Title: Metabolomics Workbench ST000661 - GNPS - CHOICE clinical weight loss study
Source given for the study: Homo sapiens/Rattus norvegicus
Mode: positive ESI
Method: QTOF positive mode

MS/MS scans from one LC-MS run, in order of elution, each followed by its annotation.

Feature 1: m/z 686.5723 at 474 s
LOW ABUNDANCE (0-10%):
295.2455,313.2523 [C22H33O+],313.2735 [C19H37O3+],387.2856,651.5214
LESS ABUNDANT (10-30%):
341.3025
ABUNDANT (30-100%):
339.2885 [C21H39O3+],651.5450,669.5474 [C43H73O5+],686.5784 [C43H76NO5+ (precursor)]
-> Ion C43H76NO5+, likely [M+NH4]+ of C43H72O5; structure open. Likely class: Glycerolipids.

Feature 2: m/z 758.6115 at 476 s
LESS ABUNDANT (10-30%):
184.0740 [C5H15NO4P+]
ABUNDANT (30-100%):
617.5895 [C41H77O3+]
-> Composition C43H85NO7P+; not identified further. Likely class: Glycerophospholipids.

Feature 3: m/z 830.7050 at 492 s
LOW ABUNDANCE (0-10%):
198.0907,199.0923,632.6355 [C42H82NO2+],650.6434 [C42H84NO3+],812.6758,821.7139,823.7155
LESS ABUNDANT (10-30%):
184.0734 [C5H15NO4P+],668.6545 [C42H86NO4+]
ABUNDANT (30-100%):
830.7124
-> Level 3: PC O-40:1 | C48H96NO7P | [M+H]+. Sum composition; the individual chains are not resolved.

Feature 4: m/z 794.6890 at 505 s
LOW ABUNDANCE (0-10%):
184.0735 [C9H12O4+•],495.4378,521.4572 [C33H61O4+],549.4910 [C35H65O4+],577.5214 [C37H69O4+],614.6277 [C42H80NO+],616.6393 [C42H82NO+],632.6348 [C42H82NO2+]
LESS ABUNDANT (10-30%):
264.2692 [C18H34N+]
ABUNDANT (30-100%):
794.6901 [C48H92NO7+ (precursor)]
-> Ion C48H92NO7+, likely [M+H-H2O]+ of C48H93NO8; structure open. Likely class: Sphingolipids.

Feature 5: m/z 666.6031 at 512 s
LOW ABUNDANCE (0-10%):
184.0759,195.0343,370.3596,648.6275,649.5815 [C41H77O5+]
LESS ABUNDANT (10-30%):
337.2753 [C21H37O3+],339.2911 [C21H39O3+],367.3195 [C23H43O3+],369.3409
ABUNDANT (30-100%):
631.5651 [C41H75O4+]
-> diacylglycerol; DG 38:2; C41H76O5; [M+NH4]+.

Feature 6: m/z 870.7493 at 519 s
LOW ABUNDANCE (0-10%):
184.0733 [C9H12O4+•],571.4705 [C37H63O4+],575.5046 [C37H67O4+],597.4868 [C39H65O4+],852.7148,853.7302 [C55H97O6+],867.9442
LESS ABUNDANT (10-30%):
573.4886 [C37H65O4+],599.5026 [C39H67O4+]
ABUNDANT (30-100%):
870.7504 [C55H100NO6+ (precursor)]
-> Ion C55H100NO6+, likely [M+NH4]+ of C55H96O6; structure open. Likely class: Glycerolipids.

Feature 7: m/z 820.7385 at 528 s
LOW ABUNDANCE (0-10%):
549.4909 [C35H65O4+],577.5168 [C37H69O4+],603.5410,743.6207,803.7067
LESS ABUNDANT (10-30%):
521.4581 [C33H61O4+],523.4740 [C33H63O4+],547.4751 [C35H63O4+],575.5071 [C37H67O4+]
ABUNDANT (30-100%):
820.7391 [C51H98NO6+ (precursor)]
-> Composition C51H98NO6+; not identified further. Likely class: Glycerolipids.

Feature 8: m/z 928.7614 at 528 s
LOW ABUNDANCE (0-10%):
293.2115 [C18H29O3+],575.5031 [C37H67O4+],602.5237,613.4909,893.7224 [C57H97O7+],911.7359 [C57H99O8+]
LESS ABUNDANT (10-30%):
601.5193 [C39H69O4+],629.4781 [C39H65O6+],631.4955 [C39H67O6+]
ABUNDANT (30-100%):
928.7591 [C57H102NO8+ (precursor)]
-> Ion C57H102NO8+, likely [M+NH4]+ of C57H98O8; structure open. Likely class: Glycerolipids.

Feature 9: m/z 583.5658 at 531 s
LOW ABUNDANCE (0-10%):
113.1350,195.0340,523.2802
LESS ABUNDANT (10-30%):
313.2747 [C19H37O3+],583.5675 [C37H75O4+ (precursor)]
ABUNDANT (30-100%):
341.3058 [C21H41O3+],565.5584 [C37H73O3+]
-> Composition C37H75O4+; not identified further. Likely class: Glycerolipids.

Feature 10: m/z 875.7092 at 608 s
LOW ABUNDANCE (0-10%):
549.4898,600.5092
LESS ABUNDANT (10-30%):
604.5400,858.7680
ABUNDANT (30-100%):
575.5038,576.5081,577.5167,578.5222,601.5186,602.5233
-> Best ion formula, uncertain: C55H96NaO6+.

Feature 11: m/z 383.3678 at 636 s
LOW ABUNDANCE (0-10%):
109.1033,119.0862 [C9H11+],135.1175 [C10H15+],159.1166 [C12H15+],161.1350,175.1484 [C13H19+],215.1839,243.2117 [C18H27+]
LESS ABUNDANT (10-30%):
147.1168 [C11H15+]
ABUNDANT (30-100%):
383.3668 [C28H47+ (precursor)]
-> Composition C28H47+; not identified further. Likely class: Steroids and steroid derivatives.
Candidates, with the chance of each: Campesterol, CC(C)C(C)CCC(C)C1CCC2C3CC=C4CC(O)CCC4(C)C3CCC12C as [M+H-H2O]+: 30%; 6alpha-hydroxycampestanol, CC(C)C(C)CCC(C)C1CCC2C3CC(O)C4CC(O)CCC4(C)C3CCC12C as [M+H-2H2O]+: 4%; something else: 66%

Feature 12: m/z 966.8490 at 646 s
LOW ABUNDANCE (0-10%):
599.5062 [C39H67O4+],619.5671 [C40H75O4+],621.5826 [C40H77O4+],625.5126 [C40H67NO4+•],669.5881 [C44H77O4+],881.7593 [C57H101O6+],884.7827 [C60H102NO3+],949.8267 [C62H109O6+]
LESS ABUNDANT (10-30%):
645.5842 [C42H77O4+]
ABUNDANT (30-100%):
966.8524 [C62H112NO6+ (precursor)]
-> Composition C62H112NO6+; not identified further. Likely class: Glycerolipids.

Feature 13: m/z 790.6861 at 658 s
LOW ABUNDANCE (0-10%):
519.4435 [C33H59O4+],547.4674,573.4911 [C37H65O4+],605.5516 [C39H73O4+],773.6648 [C49H89O6+],773.6860 [C49H91NO5+•]
LESS ABUNDANT (10-30%):
491.4113 [C31H55O4+],493.4263 [C31H57O4+],601.5201 [C39H69O4+]
ABUNDANT (30-100%):
790.6945 [C49H92NO6+ (precursor)]
-> Best ion formula, uncertain: C49H92NO6+.
